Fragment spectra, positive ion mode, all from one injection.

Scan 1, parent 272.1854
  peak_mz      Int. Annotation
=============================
 123.1170       100
  81.0705        30 C6H9+ (loss of C8H17NO4)
 272.1855        21 precursor
 115.0393        19 C5H7O3+ (loss of C9H19NO)
 239.1274        13
 124.1204        12
 113.0600        11 C6H9O2+ (loss of C8H17NO2)
 193.1223        10 C12H17O2+ (loss of C2H9NO2)
 257.1381         8
 133.0497         8 C5H9O4+ (loss of C9H17N)
  84.0814         8 C5H10N+ (loss of C9H16O4)
 211.1330         7 C12H19O3+ (loss of C2H7NO)
  95.0861         7 C7H11+ (loss of C7H15NO4)
 111.0809         6 C7H11O+ (loss of C7H15NO3)
 221.1178         6
 232.9322         5
 101.0612         5
 169.1222         5 C10H17O2+ (loss of C4H9NO2)
Which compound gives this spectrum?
Composition C14H26NO4+; not identified further. Observed at 161 s.

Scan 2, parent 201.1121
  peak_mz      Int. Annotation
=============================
 111.0444       100 C6H7O2+ (loss of C4H10O2)
 201.1119        90 precursor
 101.0601        81 C5H9O2+ (loss of C5H8O2)
 129.0547        71 C6H9O3+ (loss of C4H8O)
 147.0653        33 C6H11O4+ (loss of C4H6)
  83.0498        29 C5H7O+ (loss of C5H10O3)
 184.0340        21
  95.0869        12
  81.0713        11
 102.0924         9
 114.0561         6
 123.1181         5
 155.9764         5
 119.0869         5 C9H11+ (loss of CH6O4)
 112.0485         5
 145.0511         4
 137.0974         4 C9H13O+ (loss of CH2O2 + H2O)
 177.9584         4
Identity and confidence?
Composition C10H17O4+; not identified further. Observed at 192 s.

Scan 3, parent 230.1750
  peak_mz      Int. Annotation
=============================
 212.1643       100 C12H22NO2+ (loss of H2O)
 153.0910        44 C9H13O2+ (loss of C3H11NO)
 166.1590        26 C11H20N+ (loss of CH2O2 + H2O)
 213.1121        24
 149.1323        23 C11H17+ (loss of CH7NO3)
 195.1377        22 C12H19O2+ (loss of H2O + NH3)
 213.1710        14
 121.1028        11
 177.1299        10
 167.1456         8
  83.0861         8 C6H11+ (loss of C6H13NO3)
  81.0707         7 C6H9+ (loss of C6H15NO3)
 125.0966         7 C8H13O+ (loss of C4H11NO2)
 137.0964         7 C9H13O+ (loss of C3H11NO2)
 184.1694         7 C11H22NO+ (loss of CH2O2)
 107.0870         6
 154.0963         6
 111.0820         6
Which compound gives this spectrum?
C12H24NO3+; most likely C12H23NO3 as [M+H]+. No structure assigned. Class: Fatty Acyls. Observed at 204 s.
Ranked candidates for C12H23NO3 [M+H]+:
12-amino-12-oxododecanoic acid, NC(=O)CCCCCCCCCCC(=O)O (in silico): 21%
not listed: 79%

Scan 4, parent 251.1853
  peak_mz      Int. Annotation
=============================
 117.0913       100 C6H13O2+ (loss of C6H14O3)
 251.1851        17 precursor
 175.1330        15 C9H19O3+ (loss of C3H8O2)
  99.0809         7 C6H11O+ (loss of C6H16O4)
 118.0946         6
 115.0756         5 C6H11O2+ (loss of C6H16O3)
 102.0918         5
 193.0836         5
 123.1171         4
  81.0706         4
 101.0976         3
 202.1105         3
 193.1429         2
  97.0664         2
 135.1033         2
 228.9171         2
  99.9885         2
 176.1386         2
Identity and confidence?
C12H27O5+; most likely C12H26O5 as [M+H]+. No structure assigned. Observed at 148 s.
Ranked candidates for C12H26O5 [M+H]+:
CC(O)COCC(C)OC(C)COCC(C)O: 29%
Tetrapropylene glycol, CC(O)COC(C)COC(C)COC(C)CO: 18%
CC(O)COC(C)COCC(C)OCC(C)O: 17%
1-[2-[2-(2-hydroxypropoxy)propoxy]propoxy]propan-2-ol, CC(O)COCC(C)OCC(C)OCC(C)O: 9%
3-[3-[3-(3-hydroxypropoxy)propoxy]propoxy]propan-1-ol, OCCCOCCCOCCCOCCCO: 9%
not listed: 18%

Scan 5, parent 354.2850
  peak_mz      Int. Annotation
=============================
 117.0913       100 C6H13O2+
 309.2268        65 C15H33O6+ (loss of C2H7N)
 175.1328        43 C9H19O3+ (loss of C8H21NO3)
 310.2303        14
 233.1747        11
 118.0961         8
 115.0756         7 C6H11O2+
  99.0811         5 C6H11O+
 176.1389         5
 183.0264         5
 193.1451         3
  81.0712         2
 123.1181         2
 307.1183         1
 123.0433         1
 308.9038         1
 251.1875         1
 234.1811         1
What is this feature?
C17H40NO6+; most likely C17H36O6 as [M+NH4]+. No structure assigned. Class: Organooxygen compounds. Observed at 173 s.
Ranked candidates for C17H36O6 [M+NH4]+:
CCOCC(C)OCC(C)OCC(C)OCC(C)OCC(C)O: 43%
CCOC(C)COC(C)COC(C)COC(C)COC(C)CO: 11%
CCOCCCOCCCOCCCOCCCOCCCO (in silico): 3%
not listed: 43%

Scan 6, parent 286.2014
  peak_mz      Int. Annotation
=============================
 123.1170       100
 286.2056        32 precursor
  81.0704        25   C6H9+
 129.0561        15
  86.0615        15
 241.1474        13
 124.1216        11
 147.0671         9
 223.1364         9
  97.0658         9 C6H9O+ (loss of C9H19NO3)
  84.0821         5
 101.0243         5 C4H5O3+ (loss of C11H23NO)
 168.1399         5
 115.0401         4 C5H7O3+ (loss of C10H21NO)
 225.1502         4
 113.0610         4
 207.1398         3
 195.1401         3
What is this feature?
Composition C15H28NO4+; not identified further. Observed at 183 s.

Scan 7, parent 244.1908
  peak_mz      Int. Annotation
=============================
 226.1800       100 C13H24NO2+ (loss of H2O)
 180.1746        26 C12H22N+ (loss of CH2O2 + H2O)
 227.1833        19
 163.1480        15 C12H19+ (loss of CH7NO3)
  81.0705         8 C6H9+ (loss of C7H17NO3)
  83.0861         7 C6H11+ (loss of C7H15NO3)
  95.0860         7 C7H11+ (loss of C6H15NO3)
 181.1586         6 C12H21O+ (loss of CH5NO2)
 107.0859         5 C8H11+ (loss of C5H15NO3)
 208.1693         5 C13H22NO+ (loss of 2 H2O)
 198.1851         5 C12H24NO+ (loss of CH2O2)
  97.1016         5 C7H13+ (loss of C6H13NO3)
 121.1014         5 C9H13+ (loss of C4H13NO3)
 173.1325         4 C13H17+ (loss of H9NO3)
 181.1779         4
  93.0704         3
 111.0807         3
  97.0652         2
What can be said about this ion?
C13H26NO3+; most likely C13H25NO3 as [M+H]+. No structure assigned. Class: Fatty Acyls. Observed at 225 s.
Ranked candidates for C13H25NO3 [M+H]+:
13-amino-13-oxotridecanoic acid, NC(=O)CCCCCCCCCCCC(=O)O (in silico): 21%
not listed: 79%

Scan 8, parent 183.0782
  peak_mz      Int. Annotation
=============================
  98.9846       100 H4O4P+ (loss of C6H12)
 127.0156        44 C2H8O4P+ (loss of C4H8)
 155.0467        15 C4H12O4P+ (loss of C2H4)
 113.9639         7
 131.9744         3
 183.0782         3 precursor
 116.9950         2
 159.9690         2
 141.9587         1
 128.0190         1
 123.1168         1
  84.9602         1
Which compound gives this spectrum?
Triethyl phosphate, CCOP(=O)(OCC)OCC; C6H15O4P, [M+H]+. No standard was run. Class: Organic phosphoric acids and derivatives. Observed at 168 s.
Ranked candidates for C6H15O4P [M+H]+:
Triethyl phosphate, CCOP(=O)(OCC)OCC: 98%
not listed: 2%

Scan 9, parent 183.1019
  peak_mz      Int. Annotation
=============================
 155.0702       100 C8H11O3+ (loss of C2H4)
 113.9640        79
 109.0651        57 C7H9O+ (loss of C3H6O2)
 131.9743        37
  81.0705        34 C6H9+ (loss of C4H6O3)
 127.0755        33 C7H11O2+ (loss of C3H4O)
 159.9691        20
  85.0662        20
  84.9602        13
 111.0807        12 C7H11O+ (loss of C3H4O2)
 141.9605        12
 156.0737        11
 123.0806         8 C8H11O+ (loss of C2H4O2)
 123.0457         8
  95.0496         8 C6H7O+ (loss of C4H8O2)
 117.9800         7
  90.9482         6
 105.0340         6 C7H5O+ (loss of C3H10O2)
What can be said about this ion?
Composition C10H15O3+; not identified further. Observed at 206 s.

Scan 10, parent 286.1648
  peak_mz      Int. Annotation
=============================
 123.1170       100
  86.0606        59 C4H8NO+
 168.1382        28 C10H18NO+ (loss of C4H6O4)
 286.1646        17 precursor
  81.0705        11   C6H9+
 124.1203        11
 112.0760        10 C6H10NO+ (loss of C8H14O4)
 100.0760         4
 169.1417         3
  87.0638         3
  95.0859         2
  84.0813         1
Best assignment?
C14H24NO5+; most likely C14H23NO5 as [M+H]+. No structure assigned. Observed at 177 s.
Ranked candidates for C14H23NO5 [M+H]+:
CC1(C)CC(OC(=O)CCC(=O)O)CC(C)(C)N1C=O (in silico): 21%
not listed: 79%

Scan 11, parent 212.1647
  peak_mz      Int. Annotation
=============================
 153.0910       100 C9H13O2+ (loss of C3H9N)
 212.1644        39 precursor
 149.1325        38 C11H17+ (loss of CH5NO2)
 121.1014        32 C9H13+ (loss of C3H9NO2)
 166.1590        29 C11H20N+ (loss of CH2O2)
 137.0961        27 C9H13O+ (loss of C3H9NO)
 125.0962        22 C8H13O+ (loss of C4H9NO)
 195.1382        21 C12H19O2+ (loss of NH3)
  83.0861        19 C6H11+ (loss of C6H11NO2)
  81.0713        18
 111.0821        17
 109.1015        17 C8H13+ (loss of C4H9NO2)
 177.1275        15 C12H17O+ (loss of H2O + NH3)
 107.0859        14 C8H11+ (loss of C4H11NO2)
  93.0704        13 C7H9+ (loss of C5H13NO2)
 123.1185        12
  95.0870        11
 135.1186         9
Best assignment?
Composition C12H22NO2+; not identified further. Observed at 206 s.

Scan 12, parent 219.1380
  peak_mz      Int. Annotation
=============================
 177.0909       100 C11H13O2+ (loss of C3H6)
 219.1378        64 precursor
 164.0832        25 C10H12O2+•
 163.0752        16 C10H11O2+ (loss of C4H8)
 178.0943        14
 191.1066         8 C12H15O2+ (loss of C2H4)
 121.0648         4 C8H9O+ (loss of C6H10O)
  90.9771         4
 149.0961         4 C10H13O+ (loss of C4H6O)
 149.0597         4
 165.0868         3
 135.0442         3
 135.0803         3
 123.0443         2
 159.0806         1
 192.1099         1
 131.0857         1
 107.0494         1
Identity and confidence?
C14H19O2+; most likely C14H18O2 as [M+H]+. No structure assigned. Observed at 163 s.
Ranked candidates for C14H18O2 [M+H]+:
2,2,7,7-tetramethyl-3,6-dihydrofuro[3,2-g][1]benzofuran, CC1(C)Cc2ccc3c(c2O1)OC(C)(C)C3: 20%
2,2-dimethyl-7-(2-methylprop-2-enoxy)-3H-1-benzofuran, C=C(C)COc1cccc2c1OC(C)(C)C2: 16%
3,8-dimethyl-2,3,4,7,8,9-hexahydropyrano[2,3-g]chromene, CC1COc2cc3c(cc2C1)OCC(C)C3: 6%
not listed: 58%

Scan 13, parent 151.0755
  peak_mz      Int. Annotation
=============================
 107.0859       100 C8H11+ (loss of CO2)
 105.0703        13 C8H9+ (loss of CH2O2)
  91.0547        12 C7H7+ (loss of C2H4O2)
 108.0892        11
 151.0753        10 precursor
 109.0651         9 C7H9O+ (loss of C2H2O)
 133.0649         5 C9H9O+ (loss of H2O)
  79.0548         4
 119.0606         3
 111.0442         2
 106.0737         1
  92.0580         1
 128.0195         1
 125.0600         1
 123.0808         1
What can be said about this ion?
C9H11O2+; most likely C9H10O2 as [M+H]+. No structure assigned. Class: Benzene and substituted derivatives. Observed at 222 s.
Ranked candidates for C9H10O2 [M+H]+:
3,4-Dimethylbenzoic acid, Cc1ccc(C(=O)O)cc1C: 23%
Hydrocinnamic acid, O=C(O)CCc1ccccc1: 9%
3,5-dimethylbenzoic acid, Cc1cc(C)cc(C(=O)O)c1: 8%
2,3-dimethylbenzoic acid, Cc1cccc(C(=O)O)c1C: 7%
2,4-dimethylbenzoic acid, Cc1ccc(C(=O)O)c(C)c1: 5%
not listed: 48%

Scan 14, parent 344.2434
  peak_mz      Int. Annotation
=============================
 130.1227       100 C7H16NO+
 344.2431        52 precursor
 123.1170        29
  90.0919        11 C4H12NO+
 131.1262         9
  81.0705         8   C6H9+
  84.0814         6 C5H10N+
 115.0392         6 C5H7O3+
 156.1384         5 C9H18NO+ (loss of C9H16O4)
 124.1204         4
 133.0495         2
 212.2008         2
 102.0918         2
  95.0859         1
Best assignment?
C18H34NO5+; most likely C18H33NO5 as [M+H]+. No structure assigned. Observed at 150 s.

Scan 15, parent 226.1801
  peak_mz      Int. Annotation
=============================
 226.1801       100 precursor
 180.1746        65 C12H22N+ (loss of CH2O2)
 163.1481        35 C12H19+ (loss of CH5NO2)
  81.0705        28 C6H9+ (loss of C7H15NO2)
  83.0861        25 C6H11+ (loss of C7H13NO2)
  95.0860        25 C7H11+ (loss of C6H13NO2)
 107.0859        21 C8H11+ (loss of C5H13NO2)
 121.1014        16 C9H13+ (loss of C4H11NO2)
  97.1016        16 C7H13+ (loss of C6H11NO2)
 181.1611        14
  93.0705        13 C7H9+ (loss of C6H15NO2)
 181.1804        11
 198.1852        10
  97.0653         9 C6H9O+ (loss of C7H15NO)
 173.1325         9 C13H17+ (loss of 2 H2O + NH3)
 111.0808         8 C7H11O+ (loss of C6H13NO)
 109.1027         8
 124.1121         8 C8H14N+ (loss of C5H10O2)
Identity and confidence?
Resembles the [M+H-H2O]+ spectrum of Brassylic acid (O=C(O)CCCCCCCCCCCC(=O)O, m/z 227.1642); the precursor differs by +HN -O. (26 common, 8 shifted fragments) That gives C13H24NO2+. Likely change: O replaced by NH (such as acid to amide). The formula is firmer than the structure. Observed at 224 s.

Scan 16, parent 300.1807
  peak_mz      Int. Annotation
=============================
 123.1170       100
  86.0606        68 C4H8NO+
 168.1383        39 C10H18NO+ (loss of C5H8O4)
  81.0705        12   C6H9+
 124.1203        11
 112.0760        11 C6H10NO+ (loss of C9H16O4)
 300.1805         7 precursor
 100.0761         6 C5H10NO+
 169.1418         5
 115.0392         4 C5H7O3+ (loss of C10H19NO2)
  87.0639         4
  95.0860         3
  84.0815         1
  82.0738         1
  94.0656         1
 102.0917         1
Best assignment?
Composition C15H26NO5+; not identified further. Observed at 221 s.

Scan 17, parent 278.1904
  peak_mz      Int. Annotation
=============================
 278.1899       100 precursor
 233.1322        42 C18H17+ (loss of C2H7N)
  91.0547        33 C7H7+ (loss of C13H17N)
 105.0702        28 C8H9+ (loss of C12H15N)
 117.0700        26 C9H9+ (loss of C11H15N)
 191.0853        14 C15H11+ (loss of C5H13N)
 234.1355        11
  84.0813         8 C5H10N+ (loss of C15H14)
 155.0854         8 C12H11+ (loss of C8H13N)
 218.1088         7 C17H14+•
 205.1009         6 C16H13+ (loss of C4H11N)
 179.0852         3 C14H11+ (loss of C6H13N)
 192.0891         3
 118.0733         3
 129.0698         3 C10H9+ (loss of C10H15N)
 106.0735         3
 178.0775         3
  92.0580         3
What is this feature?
Composition C20H24N+; not identified further. Class: Dibenzocycloheptenes. Observed at 225 s.

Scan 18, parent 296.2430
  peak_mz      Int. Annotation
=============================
 251.1851       100 C12H27O5+ (loss of C2H7N)
 117.0913        94 C6H13O2+ (loss of C8H21NO3)
 102.0918        27
 123.1171        24
 175.1355        20
 202.1106        17
 252.1888        16
  81.0705        15   C6H9+
 216.1267        12
 242.1389        12
 209.0784        10
 232.9281         9
 193.1392         8
 159.0653         8
 138.0915         8
 145.0494         8
 118.0947         8
 250.9390         7
Best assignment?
Composition C14H34NO5+; not identified further. Class: Organooxygen compounds. Observed at 150 s.

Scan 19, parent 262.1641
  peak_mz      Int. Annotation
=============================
  99.0809       100 C6H11O+ (loss of C6H13NO4)
 127.0755        96 C7H11O2+ (loss of C5H13NO3)
 113.0600        65 C6H9O2+ (loss of C6H15NO3)
 102.0918        22
 123.1171        18
  81.0706        16 C6H9+ (loss of C6H15NO5)
 185.1199        14
 100.0854        10
  85.0661        10
 193.1417         9
 202.1106         9
 125.0976         8
 128.0805         8
 111.0821         7
 227.1315         7
 107.0871         7
 241.1716         7
  99.0451         6 C5H7O2+ (loss of C7H17NO3)
Annotation?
Composition C12H24NO5+; not identified further. Observed at 164 s.

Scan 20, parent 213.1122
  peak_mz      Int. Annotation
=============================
 153.0910       100 C9H13O2+ (loss of C2H4O2)
 125.0963        29 C8H13O+ (loss of C3H4O3)
 154.0944        12
 121.1015         9 C9H13+ (loss of C2H4O4)
 213.1124         7 precursor
 107.0859         6 C8H11+ (loss of C3H6O4)
 111.0807         5 C7H11O+ (loss of C4H6O3)
  84.9603         4
 176.9410         4
 109.1014         3
 126.1011         2
 137.0961         2
 123.0810         2
 149.0982         2
  97.0653         2
 167.1092         2
 158.9281         2
 204.9365         2
What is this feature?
C11H17O4+; most likely C11H16O4 as [M+H]+. No structure assigned. Observed at 203 s.

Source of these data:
Listed for the study as a whole: Homo sapiens, environmental samples
Acquired on: Orbitrap (Q-Exactive)
Study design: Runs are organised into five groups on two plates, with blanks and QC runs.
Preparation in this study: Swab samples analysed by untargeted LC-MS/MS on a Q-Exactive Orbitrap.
Material: swab
Accession: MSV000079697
